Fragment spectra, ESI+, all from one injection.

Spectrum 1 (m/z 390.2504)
pico 372.2400 intens. 1.00 <C20H30N5O2+ (loss of H2O)>
pico 355.1375 intens. 0.10
pico 341.1233 intens. 0.12
pico 337.1288 intens. 0.06
pico 330.2168 intens. 0.16 <C19H28N3O2+ (loss of CH4N2O)>
pico 327.1438 intens. 0.08
pico 323.1124 intens. 0.10
pico 313.1290 intens. 0.07
pico 309.1333 intens. 0.09
pico 295.1174 intens. 0.13
pico 277.1555 intens. 0.08 <C15H21N2O3+ (loss of C5H11N3)>
pico 277.1083 intens. 0.09
pico 267.1219 intens. 0.07
pico 253.1063 intens. 0.07
pico 249.1124 intens. 0.07
pico 232.1330 intens. 0.09 <C14H18NO2+ (loss of C6H14N4O)>
pico 207.1013 intens. 0.06 <C12H15O3+ (loss of C8H17N5)>
pico 204.1385 intens. 0.23 <C13H18NO+ (loss of C7H14N4O2)>
pico 199.1804 intens. 0.10 <C11H23N2O+ (loss of C9H9N3O2)>
pico 189.0909 intens. 0.07 <C12H13O2+>
pico 164.0740 intens. 0.12
pico 141.1133 intens. 0.14 <C6H13N4+>
pico 133.1015 intens. 0.08 <C10H13+>
pico 99.0917 intens. 0.80 <C5H11N2+>
pico 99.0440 intens. 0.09 <C5H7O2+>
pico 86.0965 intens. 0.55 <C5H12N+>
pico 85.0285 intens. 0.10 <C4H5O2+>
pico 82.0654 intens. 0.08 <C5H8N+>
Result: Ion C20H32N5O3+, likely [M+H]+ of C20H31N5O3; structure open. Class: Carboxylic acids and derivatives. Confidence 0.96. Retention time: 337 s.
Ranked candidates for C20H31N5O3 [M+H]+: Bacithrocin A 1, CC(C)CC(=O)NC(Cc1ccccc1)C(=O)NC(C=O)CCCNC(=N)N: 0.20; CC(C)CC(NC(=O)Cc1ccccc1)C(=O)NC(C=O)CCCN=C(N)N: 0.13; other: 0.67

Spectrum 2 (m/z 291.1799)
pico 273.1109 intens. 0.03
pico 245.1147 intens. 0.03
pico 237.1484 intens. 0.10 <C14H21O3+ (loss of 3 H2O)>
pico 201.1118 intens. 0.05 <C10H17O4+ (loss of C4H10O2)>
pico 171.1169 intens. 0.03
pico 157.1013 intens. 0.03
pico 147.0652 intens. 1.00 <C6H11O4+ (loss of C8H16O2)>
pico 129.0546 intens. 0.73 <C6H9O3+ (loss of C8H18O3)>
pico 111.0441 intens. 0.45 <C6H7O2+ (loss of C8H20O4)>
pico 101.0597 intens. 0.41 <C5H9O2+ (loss of C9H18O4)>
pico 85.0650 intens. 0.03
pico 83.0493 intens. 0.06 <C5H7O+>
Result: Ion C14H27O6+, likely [M+H]+ of C14H26O6; structure open. Class: Fatty Acyls. Confidence 0.96. Retention time: 329 s.

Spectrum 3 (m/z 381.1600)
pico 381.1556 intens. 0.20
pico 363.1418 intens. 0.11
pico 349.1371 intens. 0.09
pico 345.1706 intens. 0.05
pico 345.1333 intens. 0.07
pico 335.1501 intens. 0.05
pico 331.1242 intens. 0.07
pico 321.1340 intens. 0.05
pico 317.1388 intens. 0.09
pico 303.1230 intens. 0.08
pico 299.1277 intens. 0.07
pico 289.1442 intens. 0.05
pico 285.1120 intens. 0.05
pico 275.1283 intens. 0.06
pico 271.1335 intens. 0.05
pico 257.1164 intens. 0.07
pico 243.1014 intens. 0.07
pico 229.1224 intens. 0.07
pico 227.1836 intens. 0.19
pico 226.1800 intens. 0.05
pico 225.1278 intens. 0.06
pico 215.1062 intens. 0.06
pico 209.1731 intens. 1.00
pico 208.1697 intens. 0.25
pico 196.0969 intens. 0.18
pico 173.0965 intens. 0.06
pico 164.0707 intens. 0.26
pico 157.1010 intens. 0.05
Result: Unknown. Retention time: 325 s.

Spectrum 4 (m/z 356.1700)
pico 356.1695 intens. 0.27 <C17H26NO7+ precursor>
pico 339.1805 intens. 0.30
pico 339.1441 intens. 1.00 <C17H23O7+ (loss of NH3)>
pico 324.1442 intens. 0.67 <C16H22NO6+ (loss of CH4O)>
pico 321.1698 intens. 0.48
pico 321.1331 intens. 0.99 <C17H21O6+ (loss of H2O + NH3)>
pico 307.1182 intens. 0.45 <C16H19O6+ (loss of CH7NO)>
pico 303.1585 intens. 0.39
pico 303.1223 intens. 0.48 <C17H19O5+ (loss of 2 H2O + NH3)>
pico 293.1383 intens. 0.69 <C16H21O5+ (loss of CH5NO2)>
pico 289.1072 intens. 0.28 <C16H17O5+ (loss of CH9NO2)>
pico 279.1225 intens. 0.34 <C15H19O5+ (loss of C2H7NO2)>
pico 275.1638 intens. 0.22
pico 275.1280 intens. 0.49 <C16H19O4+ (loss of CH7NO3)>
pico 261.1120 intens. 0.36 <C15H17O4+ (loss of C2H9NO3)>
pico 257.1183 intens. 0.21 <C16H17O3+ (loss of CH9NO4)>
pico 247.1330 intens. 0.28 <C15H19O3+ (loss of C2H7NO4)>
pico 243.1026 intens. 0.26 <C15H15O3+ (loss of C2H11NO4)>
pico 233.1171 intens. 0.34 <C14H17O3+ (loss of C3H9NO4)>
pico 229.1228 intens. 0.26 <C15H17O2+ (loss of C2H9NO5)>
pico 217.1224 intens. 0.19 <C14H17O2+ (loss of C3H9NO5)>
pico 215.1066 intens. 0.29 <C14H15O2+ (loss of C3H11NO5)>
pico 201.0918 intens. 0.19
pico 173.0961 intens. 0.21 <C12H13O+ (loss of C5H13NO6)>
pico 161.0965 intens. 0.19 <C11H13O+ (loss of C6H13NO6)>
pico 119.0856 intens. 0.20 <C9H11+>
pico 107.0858 intens. 0.19 <C8H11+>
pico 99.0441 intens. 0.42 <C5H7O2+>
Result: Ion formula C17H26NO7+; adduct and structure open. Confidence 1.00. Retention time: 336 s.

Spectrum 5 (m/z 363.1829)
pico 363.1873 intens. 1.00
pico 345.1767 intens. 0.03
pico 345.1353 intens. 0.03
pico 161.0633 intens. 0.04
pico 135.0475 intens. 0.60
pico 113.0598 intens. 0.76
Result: Unassigned. Retention time: 317 s.

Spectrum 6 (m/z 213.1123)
pico 199.0965 intens. 0.13 <C10H15O4+ (loss of CH2)>
pico 195.1013 intens. 0.03
pico 181.0860 intens. 0.45 <C10H13O3+ (loss of CH4O)>
pico 163.0754 intens. 0.19 <C10H11O2+ (loss of CH6O2)>
pico 154.0623 intens. 0.03
pico 153.1273 intens. 0.04
pico 153.0911 intens. 0.24 <C9H13O2+ (loss of C2H4O2)>
pico 139.0754 intens. 0.06 <C8H11O2+ (loss of C3H6O2)>
pico 139.0390 intens. 0.03
pico 137.0953 intens. 0.04
pico 137.0598 intens. 1.00 <C8H9O2+ (loss of C3H8O2)>
pico 135.0805 intens. 0.16 <C9H11O+ (loss of C2H6O3)>
pico 125.0960 intens. 0.04
pico 125.0597 intens. 0.03
pico 121.1013 intens. 0.05 <C9H13+ (loss of C2H4O4)>
pico 121.0648 intens. 0.16 <C8H9O+ (loss of C3H8O3)>
pico 111.0804 intens. 0.03
pico 111.0441 intens. 0.14 <C6H7O2+ (loss of C5H10O2)>
pico 109.0648 intens. 0.04 <C7H9O+ (loss of C4H8O3)>
pico 107.0856 intens. 0.08 <C8H11+ (loss of C3H6O4)>
pico 93.0699 intens. 0.11 <C7H9+ (loss of C4H8O4)>
pico 81.0700 intens. 0.04 <C6H9+ (loss of C5H8O4)>
pico 79.0545 intens. 0.03
Result: Ion formula C11H17O4+; adduct and structure open. Confidence 0.99. Retention time: 370 s.

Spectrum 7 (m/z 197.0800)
pico 197.0799 intens. 0.20 <C10H13O4+ precursor>
pico 179.1067 intens. 0.48
pico 165.0911 intens. 0.20
pico 165.0550 intens. 0.09 <C9H9O3+ (loss of CH4O)>
pico 161.0962 intens. 0.13
pico 151.1118 intens. 0.12
pico 147.0806 intens. 0.10
pico 139.0757 intens. 0.07 <C8H11O2+ (loss of C2H2O2)>
pico 137.0960 intens. 0.22
pico 137.0598 intens. 1.00 <C8H9O2+ (loss of C2H4O2)>
pico 135.1168 intens. 0.14
pico 133.1012 intens. 0.15
pico 127.0392 intens. 0.07 <C6H7O3+ (loss of C4H6O)>
pico 125.0598 intens. 0.19 <C7H9O2+ (loss of C3H4O2)>
pico 123.0805 intens. 0.22 <C8H11O+ (loss of C2H2O3)>
pico 123.0441 intens. 0.08 <C7H7O2+ (loss of C3H6O2)>
pico 119.0857 intens. 0.13 <C9H11+ (loss of CH2O4)>
pico 109.1013 intens. 0.10 <C8H13+ (loss of C2O4)>
pico 109.0649 intens. 0.15 <C7H9O+ (loss of C3H4O3)>
pico 107.0856 intens. 0.13 <C8H11+ (loss of C2H2O4)>
pico 105.0700 intens. 0.09 <C8H9+ (loss of C2H4O4)>
pico 99.0440 intens. 0.05 <C5H7O2+ (loss of C5H6O2)>
pico 95.0856 intens. 0.10 <C7H11+ (loss of C3H2O4)>
pico 95.0491 intens. 0.08 <C6H7O+ (loss of C4H6O3)>
pico 93.0699 intens. 0.09 <C7H9+ (loss of C3H4O4)>
pico 91.0543 intens. 0.08 <C7H7+ (loss of C3H6O4)>
pico 81.0701 intens. 0.11 <C6H9+ (loss of C4H4O4)>
pico 79.0543 intens. 0.06 <C6H7+ (loss of C4H6O4)>
Result: Ion formula C10H13O4+; adduct and structure open. Confidence 1.00. Retention time: 353 s.

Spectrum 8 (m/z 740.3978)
pico 740.4044 intens. 0.23 <C37H54N7O9+ precursor>
pico 722.3873 intens. 0.20 <C37H52N7O8+ (loss of H2O)>
pico 575.3203 intens. 0.07
pico 557.3080 intens. 0.17 <C28H41N6O6+ (loss of C9H13NO3)>
pico 528.2436 intens. 0.17
pico 510.2358 intens. 0.31 <C26H32N5O6+>
pico 453.2108 intens. 0.06
pico 389.2570 intens. 0.24
pico 363.1664 intens. 0.24
pico 345.1555 intens. 0.17
pico 318.1454 intens. 0.06
pico 306.1443 intens. 0.52 <C15H20N3O4+>
pico 288.1341 intens. 0.12 <C15H18N3O3+>
pico 270.1812 intens. 0.36 <C13H24N3O3+>
pico 267.1342 intens. 0.17 <C13H19N2O4+>
pico 262.1176 intens. 0.21 <C11H14N6O2+•>
pico 249.1239 intens. 0.17 <C13H17N2O3+>
pico 213.1600 intens. 0.47 <C11H21N2O2+>
pico 205.0975 intens. 0.43 <C11H13N2O2+>
pico 185.1648 intens. 0.87 <C10H21N2O+>
pico 177.1024 intens. 0.53 <C10H13N2O+>
pico 166.0863 intens. 0.40 <C9H12NO2+>
pico 159.0769 intens. 0.19 <C6H11N2O3+>
pico 141.0655 intens. 0.05 <C6H9N2O2+>
pico 131.0815 intens. 0.20 <C5H11N2O2+>
pico 120.0808 intens. 1.00 <C8H10N+>
pico 116.0708 intens. 0.06 <C5H10NO2+>
pico 86.0965 intens. 0.93 <C5H12N+>
Result: Ion C37H54N7O9+, likely [M+H]+ of C37H53N7O9; structure open. Class: Polypeptides. Confidence 0.99. Retention time: 357 s.

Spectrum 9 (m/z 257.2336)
pico 257.2335 intens. 1.00 <C13H29N4O+ precursor>
pico 240.2072 intens. 0.31 <C13H26N3O+ (loss of NH3)>
pico 225.1098 intens. 0.03
pico 207.1015 intens. 0.05
pico 198.1853 intens. 0.42 <C12H24NO+ (loss of CH5N3)>
pico 197.2012 intens. 0.17 <C12H25N2+ (loss of CH4N2O)>
pico 197.1172 intens. 0.05
pico 189.0912 intens. 0.03
pico 183.1015 intens. 0.03
pico 179.1067 intens. 0.06
pico 179.0703 intens. 0.03
pico 165.0914 intens. 0.04
pico 165.0549 intens. 0.03
pico 161.0964 intens. 0.05
pico 151.0756 intens. 0.04
pico 147.0807 intens. 0.04
pico 137.0597 intens. 0.03
pico 133.1011 intens. 0.04 <C10H13+ (loss of C3H16N4O)>
pico 127.1118 intens. 0.05 <C8H15O+ (loss of C5H14N4)>
pico 123.0805 intens. 0.04 <C8H11O+ (loss of C5H18N4)>
pico 119.0855 intens. 0.03 <C9H11+ (loss of C4H18N4O)>
pico 115.0866 intens. 0.07 <C5H11N2O+ (loss of C8H18N2)>
pico 114.1026 intens. 0.17 <C5H12N3+ (loss of C8H17NO)>
pico 109.0648 intens. 0.03 <C7H9O+ (loss of C6H20N4)>
pico 105.0700 intens. 0.03 <C8H9+ (loss of C5H20N4O)>
pico 95.0855 intens. 0.03 <C7H11+ (loss of C6H18N4O)>
pico 93.0699 intens. 0.03 <C7H9+ (loss of C6H20N4O)>
pico 91.0542 intens. 0.02 <C7H7+ (loss of C6H22N4O)>
Result: Ion C13H29N4O+, likely [M+H]+ of C13H28N4O; structure open. Confidence 0.90. Retention time: 353 s.
Ranked candidates for C13H28N4O [M+H]+: CCCCCCCC(=O)NCCCCNC(=N)N (in silico): 0.19; other: 0.81

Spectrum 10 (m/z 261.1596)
pico 261.1588 intens. 0.39 <C15H21N2O2+ precursor>
pico 243.1487 intens. 0.05 <C15H19N2O+ (loss of H2O)>
pico 225.1483 intens. 0.08
pico 215.1073 intens. 0.05 <C14H15O2+ (loss of CH6N2)>
pico 211.1329 intens. 0.12
pico 202.0861 intens. 0.19 <C12H12NO2+ (loss of C3H9N)>
pico 201.1036 intens. 0.22
pico 193.1229 intens. 0.06 <C12H17O2+ (loss of C3H4N2)>
pico 187.1113 intens. 0.05 <C13H15O+ (loss of C2H6N2O)>
pico 177.1024 intens. 0.95 <C10H13N2O+ (loss of C5H8O)>
pico 173.0963 intens. 0.06 <C12H13O+ (loss of C3H8N2O)>
pico 169.1221 intens. 0.10 <C10H17O2+ (loss of C5H4N2)>
pico 165.1276 intens. 0.51 <C11H17O+ (loss of C4H4N2O)>
pico 160.0759 intens. 0.98 <C10H10NO+ (loss of C5H11NO)>
pico 159.0918 intens. 1.00 <C10H11N2+ (loss of C5H10O2)>
pico 151.1119 intens. 0.17 <C10H15O+ (loss of C5H6N2O)>
pico 147.1169 intens. 0.11 <C11H15+ (loss of C4H6N2O2)>
pico 141.1274 intens. 0.13 <C9H17O+ (loss of C6H4N2O)>
pico 133.1012 intens. 0.20 <C10H13+ (loss of C5H8N2O2)>
pico 132.0809 intens. 0.06 <C9H10N+ (loss of C6H11NO2)>
pico 127.0390 intens. 0.08
pico 120.0807 intens. 0.08 <C8H10N+ (loss of C7H11NO2)>
pico 119.0856 intens. 0.07 <C9H11+ (loss of C6H10N2O2)>
pico 105.0699 intens. 0.08 <C8H9+ (loss of C7H12N2O2)>
pico 95.0856 intens. 0.09 <C7H11+ (loss of C8H10N2O2)>
pico 85.0650 intens. 0.08 <C5H9O+ (loss of C10H12N2O)>
pico 81.0701 intens. 0.09 <C6H9+ (loss of C9H12N2O2)>
pico 81.0338 intens. 0.07 <C5H5O+ (loss of C10H16N2O)>
Result: Ion formula C15H21N2O2+; adduct and structure open. Class: Indoles and derivatives. Confidence 1.00. Retention time: 363 s.

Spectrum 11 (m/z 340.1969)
pico 323.1477 intens. 0.12
pico 308.1135 intens. 0.04
pico 305.1741 intens. 0.03
pico 305.1380 intens. 0.11
pico 287.1276 intens. 0.04
pico 277.1431 intens. 0.04
pico 276.1239 intens. 0.04
pico 259.1328 intens. 0.04
pico 234.1123 intens. 0.04
pico 163.1328 intens. 0.07 <C8H19O3+ (loss of C6H11NO5)>
pico 161.0811 intens. 0.08 <C7H13O4+ (loss of C7H17NO4)>
pico 133.0860 intens. 0.05 <C6H13O3+>
pico 131.0705 intens. 0.03
pico 129.0909 intens. 0.04
pico 117.0547 intens. 1.00 <C5H9O3+>
pico 101.0598 intens. 0.83 <C5H9O2+>
pico 89.0598 intens. 0.10 <C4H9O2+>
pico 87.0441 intens. 0.04 <C4H7O2+>
Result: Ion C14H30NO8+, likely [M+NH4]+ of C14H26O8; structure open. Confidence 0.91. Retention time: 335 s.

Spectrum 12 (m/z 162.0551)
pico 162.0550 intens. 1.00 <C9H8NO2+ precursor>
pico 147.0316 intens. 0.02
pico 137.0471 intens. 0.14 <C7H7NO2+•>
pico 134.0601 intens. 0.23 <C8H8NO+ (loss of CO)>
pico 133.0522 intens. 0.03
pico 119.0366 intens. 0.02
pico 116.0494 intens. 0.01
pico 106.0652 intens. 0.30 <C7H8N+ (loss of C2O2)>
pico 105.0336 intens. 0.02 <C7H5O+ (loss of C2H3NO)>
pico 79.0544 intens. 0.06 <C6H7+ (loss of C3HNO2)>
Result: Ion formula C9H8NO2+; adduct and structure open. Confidence 1.00. Retention time: 325 s.
Ranked candidates for C9H7NO2 [M+H]+: 1-Methylisatin, CN1C(=O)C(=O)c2ccccc21: 0.41; Cn1c2occc2c2ccoc21: 0.03; other: 0.56

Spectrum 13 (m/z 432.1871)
pico 397.1481 intens. 1.00 <C19H25O9+ (loss of H2O + NH3)>
pico 383.1313 intens. 0.57
pico 379.1372 intens. 0.90
pico 369.1566 intens. 0.57
pico 365.1227 intens. 0.77 <C18H21O8+ (loss of CH9NO2)>
pico 361.1269 intens. 0.40
pico 355.1394 intens. 0.34 <C17H23O8+ (loss of C2H7NO2)>
pico 351.1442 intens. 0.87 <C18H23O7+ (loss of CH7NO3)>
pico 347.1497 intens. 0.35
pico 347.1120 intens. 0.52 <C18H19O7+ (loss of CH11NO3)>
pico 337.1281 intens. 0.68 <C17H21O7+ (loss of C2H9NO3)>
pico 333.1334 intens. 0.57 <C18H21O6+ (loss of CH9NO4)>
pico 319.1175 intens. 0.73 <C17H19O6+ (loss of C2H11NO4)>
pico 305.1376 intens. 0.37 <C17H21O5+ (loss of C2H9NO5)>
pico 305.1013 intens. 0.52 <C16H17O6+ (loss of C3H13NO4)>
pico 301.1061 intens. 0.36 <C17H17O5+ (loss of C2H13NO5)>
pico 291.1221 intens. 0.54 <C16H19O5+ (loss of C3H11NO5)>
pico 287.1271 intens. 0.35 <C17H19O4+ (loss of C2H11NO6)>
pico 277.1075 intens. 0.44
pico 273.1118 intens. 0.54 <C16H17O4+ (loss of C3H13NO6)>
pico 259.0959 intens. 0.49
pico 245.1176 intens. 0.44
pico 231.1019 intens. 0.50 <C14H15O3+>
pico 189.0908 intens. 0.36 <C12H13O2+>
pico 117.0545 intens. 0.36 <C5H9O3+>
pico 109.0648 intens. 0.37 <C7H9O+>
pico 99.0441 intens. 0.56 <C5H7O2+>
pico 86.0965 intens. 0.64
Result: Ion formula C19H30NO10+; adduct and structure open. Confidence 0.95. Retention time: 311 s.

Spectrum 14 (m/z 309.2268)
pico 309.2239 intens. 0.09 <C15H33O6+ precursor>
pico 291.1601 intens. 0.04
pico 291.1241 intens. 0.06
pico 273.1123 intens. 0.04
pico 263.1273 intens. 0.06
pico 245.1532 intens. 0.04
pico 245.1162 intens. 0.06
pico 231.1011 intens. 0.05
pico 217.1223 intens. 0.05
pico 203.1065 intens. 0.06
pico 189.0907 intens. 0.05
pico 187.1119 intens. 0.04
pico 185.0962 intens. 0.04
pico 175.1331 intens. 0.17 <C9H19O3+ (loss of C6H14O3)>
pico 175.1117 intens. 0.04
pico 175.0751 intens. 0.04
pico 173.0968 intens. 0.04
pico 161.0962 intens. 0.05 <C11H13O+ (loss of C4H20O5)>
pico 159.1169 intens. 0.04 <C12H15+ (loss of C3H18O6)>
pico 145.1011 intens. 0.04 <C11H13+ (loss of C4H20O6)>
pico 143.0855 intens. 0.04
pico 133.1013 intens. 0.06 <C10H13+ (loss of C5H20O6)>
pico 119.0857 intens. 0.04
pico 117.0911 intens. 1.00 <C6H13O2+ (loss of C9H20O4)>
pico 115.0755 intens. 0.06 <C6H11O2+ (loss of C9H22O4)>
pico 109.0648 intens. 0.04
pico 99.0804 intens. 0.07 <C6H11O+>
pico 81.0701 intens. 0.04 <C6H9+>
Result: Ion C15H33O6+, likely [M+H]+ of C15H32O6; structure open. Confidence 0.98. Retention time: 330 s.

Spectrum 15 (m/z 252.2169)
pico 252.2174 intens. 0.13 <C12H30NO4+ precursor>
pico 234.1860 intens. 0.03
pico 234.1491 intens. 0.10
pico 234.1124 intens. 0.14
pico 224.1290 intens. 0.06
pico 220.0968 intens. 0.14
pico 207.1593 intens. 1.00 <C10H23O4+ (loss of C2H7N)>
pico 206.1192 intens. 0.07
pico 203.1273 intens. 0.05
pico 192.1389 intens. 0.03
pico 192.1008 intens. 0.14
pico 178.0857 intens. 0.04
pico 151.0967 intens. 0.46 <C6H15O4+ (loss of C6H15N)>
pico 145.1224 intens. 0.17
pico 133.0860 intens. 0.37 <C6H13O3+ (loss of C6H17NO)>
pico 129.0913 intens. 0.10 <C7H13O2+ (loss of C5H17NO2)>
pico 124.0757 intens. 0.05
pico 122.0602 intens. 0.04
pico 117.0546 intens. 0.06 <C5H9O3+ (loss of C7H21NO)>
pico 115.0753 intens. 0.09 <C6H11O2+ (loss of C6H19NO2)>
pico 107.0702 intens. 0.04
pico 105.0699 intens. 0.03
pico 101.0963 intens. 0.12 <C6H13O+ (loss of C6H17NO3)>
pico 101.0599 intens. 0.07 <C5H9O2+ (loss of C7H21NO2)>
pico 97.0651 intens. 0.03
pico 93.0699 intens. 0.03
pico 89.0598 intens. 0.83 <C4H9O2+ (loss of C8H21NO2)>
pico 83.0857 intens. 0.07 <C6H11+ (loss of C6H19NO4)>
Result: Ion C12H30NO4+, likely [M+NH4]+ of C12H26O4; structure open. Class: Organooxygen compounds. Confidence 0.92. Retention time: 318 s.

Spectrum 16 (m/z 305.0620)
pico 257.0590 intens. 1.00 <C10H13N2O4S+ (loss of CH4S)>
pico 229.0644 intens. 0.03
pico 211.0714 intens. 0.08 <C9H11N2O4+ (loss of C2H6S2)>
pico 188.0198 intens. 0.07 <C7H10NOS2+ (loss of C4H7NO3)>
pico 168.0114 intens. 0.06 <C7H6NO2S+ (loss of C4H11NO2S)>
pico 158.0271 intens. 0.03
pico 157.0607 intens. 0.04
pico 156.0655 intens. 0.07 <C7H10NO3+ (loss of C4H7NOS2)>
pico 144.0655 intens. 0.19 <C6H10NO3+ (loss of C5H7NOS2)>
pico 142.0322 intens. 0.10 <C6H8NOS+ (loss of C5H9NO3S)>
pico 140.0164 intens. 0.23 <C6H6NOS+ (loss of C5H11NO3S)>
pico 112.0393 intens. 0.17 <C5H6NO2+ (loss of C6H11NO2S2)>
pico 109.0523 intens. 0.03
pico 96.0444 intens. 0.04
pico 84.0445 intens. 0.06 <C4H6NO+>
Result: Ion formula C11H17N2O4S2+; adduct and structure open. Confidence 0.91. Retention time: 360 s.

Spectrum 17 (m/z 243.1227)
pico 211.0964 intens. 0.19 <C11H15O4+ (loss of CH4O)>
pico 193.0859 intens. 0.12 <C11H13O3+ (loss of CH6O2)>
pico 175.0755 intens. 0.03
pico 165.0911 intens. 1.00 <C10H13O2+ (loss of C2H6O3)>
pico 147.0804 intens. 0.61 <C10H11O+ (loss of C2H8O4)>
pico 119.0855 intens. 0.07 <C9H11+ (loss of C3H8O5)>
Result: Ion C12H19O5+, likely [M+H]+ of C12H18O5; structure open. Confidence 0.94. Retention time: 348 s.

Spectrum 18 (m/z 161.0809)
pico 161.0813 intens. 0.11 <C7H13O4+ precursor>
pico 143.0703 intens. 0.16 <C7H11O3+ (loss of H2O)>
pico 133.1009 intens. 0.05
pico 133.0648 intens. 0.40
pico 129.0546 intens. 0.52 <C6H9O3+ (loss of CH4O)>
pico 119.0855 intens. 0.06
pico 115.0754 intens. 1.00 <C6H11O2+ (loss of CH2O2)>
pico 111.0441 intens. 0.73 <C6H7O2+ (loss of CH6O2)>
pico 105.0699 intens. 0.07
pico 101.0597 intens. 0.13 <C5H9O2+ (loss of C2H4O2)>
pico 97.0648 intens. 0.12 <C6H9O+ (loss of CH2O2 + H2O)>
pico 83.0493 intens. 0.24 <C5H7O+ (loss of C2H6O3)>
Result: Ion formula C7H13O4+; adduct and structure open. May be an in-source fragment. Confidence 1.00. Retention time: 340 s.

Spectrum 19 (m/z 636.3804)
pico 324.1241 intens. 0.13 <C19H18NO4+>
pico 283.1429 intens. 0.06
pico 203.1088 intens. 0.04
pico 177.1126 intens. 0.12 <C8H17O4+>
pico 161.0809 intens. 0.12 <C7H13O4+>
pico 133.0860 intens. 0.38 <C6H13O3+>
pico 129.1024 intens. 0.08
pico 120.0810 intens. 0.16
pico 117.0548 intens. 1.00 <C5H9O3+>
pico 116.0708 intens. 0.07
pico 89.0598 intens. 0.60 <C4H9O2+>
pico 87.0441 intens. 0.08 <C4H7O2+>
pico 86.0965 intens. 0.26
pico 84.0809 intens. 0.09
Result: Ion formula C27H58NO15+; adduct and structure open. Class: Carboxylic acids and derivatives. Confidence 0.98. Retention time: 316 s.

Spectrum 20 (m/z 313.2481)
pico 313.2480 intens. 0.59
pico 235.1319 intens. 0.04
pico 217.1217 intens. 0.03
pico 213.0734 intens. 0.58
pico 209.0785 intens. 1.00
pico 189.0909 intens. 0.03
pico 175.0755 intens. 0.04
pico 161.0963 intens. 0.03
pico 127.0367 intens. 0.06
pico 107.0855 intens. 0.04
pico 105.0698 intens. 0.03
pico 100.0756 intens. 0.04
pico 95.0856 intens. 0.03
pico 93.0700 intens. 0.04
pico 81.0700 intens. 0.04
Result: Unassigned. Retention time: 372 s.

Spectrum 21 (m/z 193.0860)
pico 165.0909 intens. 0.33 <C10H13O2+ (loss of CO)>
pico 147.0802 intens. 1.00 <C10H11O+ (loss of CH2O2)>
pico 137.0959 intens. 0.04 <C9H13O+ (loss of C2O2)>
pico 137.0596 intens. 0.14 <C8H9O2+ (loss of C3H4O)>
pico 119.0854 intens. 0.35 <C9H11+ (loss of C2H2O3)>
pico 109.1011 intens. 0.07 <C8H13+ (loss of C3O3)>
pico 91.0541 intens. 0.10 <C7H7+ (loss of C4H6O3)>
Result: Ion formula C11H13O3+; adduct and structure open. Confidence 1.00. Retention time: 347 s.

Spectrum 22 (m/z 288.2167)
pico 271.1526 intens. 0.04
pico 271.1197 intens. 0.06
pico 253.1434 intens. 0.09
pico 253.1067 intens. 0.08
pico 239.1279 intens. 0.04
pico 239.0915 intens. 0.08
pico 235.1332 intens. 0.05
pico 229.1434 intens. 0.22 <C12H21O4+ (loss of C3H9N)>
pico 225.1117 intens. 0.07
pico 221.1158 intens. 0.06
pico 221.0809 intens. 0.06
pico 211.0963 intens. 0.06
pico 193.0864 intens. 0.07
pico 184.0735 intens. 0.16
pico 181.0859 intens. 0.04
pico 179.1069 intens. 0.05
pico 179.0704 intens. 0.05
pico 165.0913 intens. 0.07
pico 153.0909 intens. 0.15 <C9H13O2+ (loss of C6H17NO2)>
pico 147.0805 intens. 0.05 <C10H11O+ (loss of C5H19NO3)>
pico 133.1016 intens. 0.05 <C10H13+ (loss of C5H17NO4)>
pico 119.0856 intens. 0.05 <C9H11+ (loss of C6H19NO4)>
pico 107.0854 intens. 0.08 <C8H11+ (loss of C7H19NO4)>
pico 104.1070 intens. 0.26 <C5H14NO+ (loss of C10H16O3)>
pico 99.0441 intens. 0.05 <C5H7O2+ (loss of C10H23NO2)>
pico 93.0700 intens. 0.04 <C7H9+ (loss of C8H21NO4)>
pico 86.0966 intens. 0.09 <C5H12N+>
pico 85.0286 intens. 1.00 <C4H5O2+>
Result: Ion formula C15H30NO4+; adduct and structure open. Class: Fatty Acyls. Confidence 0.97. Retention time: 351 s.

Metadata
Source given for the study: environmental samples
MS platform: Q Exactive
This injection: setting: coral reef, Moorea; extract: solid-phase extraction (PPL); material: reef seawater dissolved organic matter (PPL extract)
Project: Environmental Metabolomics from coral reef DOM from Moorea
